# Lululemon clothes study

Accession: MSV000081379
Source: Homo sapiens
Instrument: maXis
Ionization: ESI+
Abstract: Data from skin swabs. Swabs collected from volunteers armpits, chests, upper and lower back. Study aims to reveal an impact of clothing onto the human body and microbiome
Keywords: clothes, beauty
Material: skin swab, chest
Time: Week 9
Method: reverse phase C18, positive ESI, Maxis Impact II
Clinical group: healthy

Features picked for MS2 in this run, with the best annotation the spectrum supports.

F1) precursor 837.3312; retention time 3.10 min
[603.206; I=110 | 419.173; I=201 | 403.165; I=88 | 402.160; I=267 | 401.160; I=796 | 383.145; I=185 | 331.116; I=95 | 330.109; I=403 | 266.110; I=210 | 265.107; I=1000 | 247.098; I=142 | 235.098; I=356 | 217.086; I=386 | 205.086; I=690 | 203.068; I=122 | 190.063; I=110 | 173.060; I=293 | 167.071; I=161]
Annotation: Ion formula C44H53O16+; adduct and structure open. Estimated probability 1.00.
Peak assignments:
  603.206 C30H35O13+
  401.160 C22H25O7+
  331.116 C18H19O6+
  265.107 C14H17O5+
  247.098 C14H15O4+
  235.098 C13H15O4+
  217.086 C13H13O3+
  205.086 C12H13O3+
  203.068 C12H11O3+
  173.060 C11H9O2+
  167.071 C9H11O3+

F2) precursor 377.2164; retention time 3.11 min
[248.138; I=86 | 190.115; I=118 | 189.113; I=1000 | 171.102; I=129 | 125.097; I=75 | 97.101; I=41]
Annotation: Ion formula C18H33O8+; adduct and structure open. Estimated probability 1.00.
Peak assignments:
  189.113 C9H17O4+
  171.102 C9H15O3+
  125.097 C8H13O+
  97.101 C7H13+

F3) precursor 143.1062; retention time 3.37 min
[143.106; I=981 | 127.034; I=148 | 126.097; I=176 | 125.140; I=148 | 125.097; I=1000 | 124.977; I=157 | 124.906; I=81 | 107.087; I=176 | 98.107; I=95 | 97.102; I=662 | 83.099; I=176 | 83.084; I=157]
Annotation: Likely formula C8H14O2 ([M+H]+, ion C8H15O2+). Estimated probability 0.96.
Candidates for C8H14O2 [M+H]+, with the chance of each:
  CCCC1CCCC(=O)O1: 0.21
  gamma-Octanolactone, CCCCC1CCC(=O)O1: 0.12
  none of these: 0.67
Peak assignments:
  143.106 C8H15O2+ (precursor)
  125.097 C8H13O+ (loss of H2O)
  107.087 C8H11+ (loss of 2 H2O)
  97.102 C7H13+ (loss of CH2O2)
  83.084 C6H11+ (loss of C2H4O2)

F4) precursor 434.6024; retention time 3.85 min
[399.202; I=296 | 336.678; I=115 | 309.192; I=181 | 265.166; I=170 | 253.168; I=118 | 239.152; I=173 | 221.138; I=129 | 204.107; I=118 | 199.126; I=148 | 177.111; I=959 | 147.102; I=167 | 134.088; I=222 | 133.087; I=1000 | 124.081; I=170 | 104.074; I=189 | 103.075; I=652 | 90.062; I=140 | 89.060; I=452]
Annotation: No confident match or formula.

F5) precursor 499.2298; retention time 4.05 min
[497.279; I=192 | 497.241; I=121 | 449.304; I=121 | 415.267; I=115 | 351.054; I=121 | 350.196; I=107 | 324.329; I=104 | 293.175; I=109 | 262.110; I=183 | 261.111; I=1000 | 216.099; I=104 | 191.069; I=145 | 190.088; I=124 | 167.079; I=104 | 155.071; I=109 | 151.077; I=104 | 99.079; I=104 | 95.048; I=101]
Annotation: Likely formula C13H18O4 ([2M+Na]+, ion C26H36NaO8+). This ion alone may not settle the call. Estimated probability 0.93.
Peak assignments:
  155.071 C8H11O3+
  151.077 C9H11O2+
  99.079 C6H11O+

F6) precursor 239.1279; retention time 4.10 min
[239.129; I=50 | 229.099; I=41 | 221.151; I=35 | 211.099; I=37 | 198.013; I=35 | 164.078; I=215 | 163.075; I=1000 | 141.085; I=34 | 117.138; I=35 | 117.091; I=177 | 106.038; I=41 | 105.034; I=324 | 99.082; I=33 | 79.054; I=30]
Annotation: Likely formula C13H18O4 ([M+H]+, ion C13H19O4+). Class: Benzene and substituted derivatives. Estimated probability 0.96.
Candidates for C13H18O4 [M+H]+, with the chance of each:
  1-(2-hydroxypropoxy)propan-2-yl benzoate, CC(O)COCC(C)OC(=O)c1ccccc1: 0.30
  3-(3-hydroxypropoxy)propyl benzoate, O=C(OCCCOCCCO)c1ccccc1: 0.12
  2-(2-hydroxypropoxy)propyl benzoate, CC(O)COC(C)COC(=O)c1ccccc1: 0.06
  1-(1-hydroxypropan-2-yloxy)propan-2-yl benzoate, CC(CO)OCC(C)OC(=O)c1ccccc1: 0.06
  2-(1-hydroxypropan-2-yloxy)propyl benzoate, CC(CO)OC(C)COC(=O)c1ccccc1: 0.03
  none of these: 0.43
Peak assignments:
  239.129 C13H19O4+ (precursor)
  163.075 C10H11O2+ (loss of C3H8O2)
  117.091 C6H13O2+
  105.034 C7H5O+

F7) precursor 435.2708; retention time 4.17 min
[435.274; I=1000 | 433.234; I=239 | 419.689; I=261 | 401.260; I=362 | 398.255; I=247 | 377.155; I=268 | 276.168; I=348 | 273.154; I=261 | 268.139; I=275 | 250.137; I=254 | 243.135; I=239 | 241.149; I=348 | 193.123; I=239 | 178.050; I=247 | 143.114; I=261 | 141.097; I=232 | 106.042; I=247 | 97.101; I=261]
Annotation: Unassigned.

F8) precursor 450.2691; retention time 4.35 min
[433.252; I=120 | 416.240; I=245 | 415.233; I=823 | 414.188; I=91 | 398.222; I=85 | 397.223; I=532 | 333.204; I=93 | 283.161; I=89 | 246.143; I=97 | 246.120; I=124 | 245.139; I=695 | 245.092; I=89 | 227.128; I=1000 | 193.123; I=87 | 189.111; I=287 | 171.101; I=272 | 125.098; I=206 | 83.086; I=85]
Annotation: Tentative composition C21H40NO9+.
Peak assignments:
  415.233 C21H35O8+ (loss of H2O + NH3)
  398.222 C20H32NO7+ (loss of CH8O2)
  397.223 C21H33O7+ (loss of 2 H2O + NH3)
  333.204 C20H29O4+
  245.139 C12H21O5+
  227.128 C12H19O4+
  193.123 C12H17O2+
  189.111 C9H17O4+
  171.101 C9H15O3+
  125.098 C8H13O+
  83.086 C6H11+

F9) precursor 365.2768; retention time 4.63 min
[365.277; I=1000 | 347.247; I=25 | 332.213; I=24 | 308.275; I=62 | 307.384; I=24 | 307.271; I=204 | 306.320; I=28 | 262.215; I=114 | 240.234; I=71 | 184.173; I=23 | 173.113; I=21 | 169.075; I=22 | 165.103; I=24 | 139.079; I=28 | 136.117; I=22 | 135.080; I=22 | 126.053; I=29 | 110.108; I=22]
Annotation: [M+Na]+ of C19H38N2O3: Lauramidopropyl betaine, CCCCCCCCCCCC(=O)NCCC[N+](C)(C)CC(=O)[O-], or an isomer much like it. Estimated probability 1.00.
Candidates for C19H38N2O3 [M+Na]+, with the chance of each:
  Lauramidopropyl betaine, CCCCCCCCCCCC(=O)NCCC[N+](C)(C)CC(=O)[O-]: 1.00
  none of these: 0.00
Peak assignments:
  365.277 C19H38N2NaO3+ (precursor)
  307.271 C17H36N2NaO+ (loss of C2H2O2)
  240.234 C15H30NO+
  165.103 C9H13N2O+
  135.080 C9H11O+
  126.053 C4H9NNaO2+

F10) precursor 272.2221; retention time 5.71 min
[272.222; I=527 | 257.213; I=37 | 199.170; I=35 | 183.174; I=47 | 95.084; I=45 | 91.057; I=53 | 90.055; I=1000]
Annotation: Ion formula C15H30NO3+; adduct and structure open. Estimated probability 1.00.
Peak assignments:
  272.222 C15H30NO3+ (precursor)
  183.174 C12H23O+ (loss of C3H7NO2)
  95.084 C7H11+
  90.055 C3H8NO2+

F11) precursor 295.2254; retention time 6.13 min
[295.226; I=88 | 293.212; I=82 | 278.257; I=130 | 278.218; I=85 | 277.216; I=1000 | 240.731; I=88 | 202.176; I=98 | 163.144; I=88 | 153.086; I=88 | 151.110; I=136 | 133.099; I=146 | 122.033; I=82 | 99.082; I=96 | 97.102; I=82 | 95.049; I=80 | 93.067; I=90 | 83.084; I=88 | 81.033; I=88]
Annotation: Ion formula C18H31O3+; adduct and structure open. Estimated probability 0.99.
Peak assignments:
  295.226 C18H31O3+ (precursor)
  277.216 C18H29O2+ (loss of H2O)
  133.099 C10H13+
  99.082 C6H11O+
  97.102 C7H13+
  95.049 C6H7O+
  83.084 C6H11+
  81.033 C5H5O+

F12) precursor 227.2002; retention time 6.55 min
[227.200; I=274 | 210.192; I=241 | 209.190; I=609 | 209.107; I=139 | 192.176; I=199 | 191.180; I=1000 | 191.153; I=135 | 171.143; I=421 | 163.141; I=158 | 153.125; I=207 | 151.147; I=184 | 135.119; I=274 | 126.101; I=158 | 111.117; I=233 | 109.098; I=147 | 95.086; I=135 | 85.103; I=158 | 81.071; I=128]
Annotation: Ion formula C14H27O2+; adduct and structure open. Estimated probability 0.99.
Candidates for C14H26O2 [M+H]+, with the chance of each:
  delta-Tetradecalactone, CCCCCCCCCC1CCCC(=O)O1: 0.28
  8-heptyloxocan-2-one, CCCCCCCC1CCCCCC(=O)O1: 0.06
  gamma-Tetradecalactone, CCCCCCCCCCC1CCC(=O)O1: 0.05
  none of these: 0.61
Peak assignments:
  227.200 C14H27O2+ (precursor)
  209.190 C14H25O+ (loss of H2O)
  191.180 C14H23+ (loss of 2 H2O)
  151.147 C11H19+ (loss of C3H8O2)
  111.117 C8H15+
  95.086 C7H11+
  85.103 C6H13+
  81.071 C6H9+

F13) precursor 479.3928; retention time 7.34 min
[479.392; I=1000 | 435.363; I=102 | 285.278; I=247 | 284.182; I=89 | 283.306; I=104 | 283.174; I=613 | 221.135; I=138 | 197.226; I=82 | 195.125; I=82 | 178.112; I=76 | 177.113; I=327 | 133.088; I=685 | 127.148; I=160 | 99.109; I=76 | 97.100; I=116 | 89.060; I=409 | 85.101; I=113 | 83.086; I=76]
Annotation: Likely formula C26H54O7 ([M+H]+, ion C26H55O7+). Estimated probability 0.94.
Candidates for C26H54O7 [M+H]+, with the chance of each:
  3,6,9,12,15,18-Hexaoxadotriacontan-1-ol, CCCCCCCCCCCCCCOCCOCCOCCOCCOCCOCCO: 0.47
  none of these: 0.53
Peak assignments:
  479.392 C26H55O7+ (precursor)
  285.278 C18H37O2+
  283.174 C12H27O7+
  197.226 C14H29+
  195.125 C8H19O5+
  127.148 C9H19+
  97.100 C7H13+
  85.101 C6H13+
  83.086 C6H11+
